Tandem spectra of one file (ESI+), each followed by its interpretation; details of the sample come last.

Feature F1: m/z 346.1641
(91.0529,26) (105.0099,3) (105.0332,79)[C7H5O+] (106.0378,10) (119.0486,100)[C8H7O+] (119.0784,3) (119.1391,3) (120.0521,19) (121.0262,3) (149.0594,68)[C9H9O2+] (150.0594,5) (163.0752,88)[C10H11O2+] (164.0793,13) (167.1001,3) (183.0720,3) (282.2790,3) (283.0376,3) (283.0959,3) (289.1156,4) (311.1969,3) (326.9210,5) (329.2115,4)
ID: Likely formula C19H20O5 ([M+NH4]+, ion C19H24NO5+). Class: Benzene and substituted derivatives. RT = 6.7 min.
Possible structures for C19H20O5 [M+NH4]+ (probability): 2-(2-benzoyloxyethoxy)ethyl 4-methylbenzoate, Cc1ccc(C(=O)OCCOCCOC(=O)c2ccccc2)cc1, p=39% | Cc1cccc(C(=O)OCCOCCOC(=O)c2ccccc2)c1 (in silico), p=4% | none of these, p=57%

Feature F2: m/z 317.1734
(77.0364,14) (83.0487,8)[C5H7O+] (105.0330,93)[C7H5O+] (106.0382,14) (107.0486,100)[C7H7O+] (108.0522,9) (131.0837,7) (133.0654,18)[C9H9O+] (145.0602,8) (147.0731,7) (149.0591,69)[C9H9O2+] (150.0625,22) (160.9894,9) (163.1040,8) (179.0016,8) (180.0889,9) (183.0417,8) (203.1199,7) (211.0745,9) (237.0798,7) (254.0423,9) (261.0431,9)
ID: Composition C19H25O4+; not identified further. RT = 4.0 min

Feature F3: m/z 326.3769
(184.2056,8)[C12H26N+] (185.2127,2) (186.2209,63)[C12H28N+] (187.2234,9) (326.3766,100)[C22H48N+ (precursor)]
ID: Composition C22H48N+; not identified further. RT = 7.7 min

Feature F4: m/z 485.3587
(111.0424,4) (133.1115,8) (135.0830,8) (135.1167,5)[C10H15+] (147.1139,6) (160.1118,9) (163.0998,5) (178.9730,4) (201.0882,100)[C11H14NaO2+] (202.0906,6) (212.2419,9) (216.0613,7) (240.2650,16) (299.2781,5) (321.0906,7) (394.4287,10) (394.4732,5) (419.0026,6) (483.3762,9) (485.3575,64)[C29H50NaO4+ (precursor)]
ID: Likely formula C29H50O4 ([M+Na]+, ion C29H50NaO4+). Another ion of the same compound would help confirm this. RT = 10.6 min

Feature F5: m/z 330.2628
(81.0702,4) (91.0537,4)[C7H7+] (95.0503,4) (99.0398,4) (105.0341,75)[C7H5O+] (106.0369,7) (107.0843,7)[C8H11+] (109.1006,14)[C8H13+] (111.0424,6) (149.0591,100)[C9H9O2+] (149.1356,6) (150.0627,8) (161.1375,4) (171.1199,6) (173.1169,5)[C9H17O3+] (183.0023,7) (191.0822,4) (191.1738,5) (201.1598,4) (228.9496,5) (237.1045,5) (270.1845,4)
ID: Composition C18H36NO4+; not identified further. RT = 6.3 min

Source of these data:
Source: Homo sapiens
Instrument: maXis
Study design: Swab samples from pediatric cystic fibrosis patients were profiled by LC-MS/MS for metabolomics.
Sample: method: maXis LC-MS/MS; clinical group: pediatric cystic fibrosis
Study: Pediatric CF samples
Keywords: Cystic fibrosis, pediatric
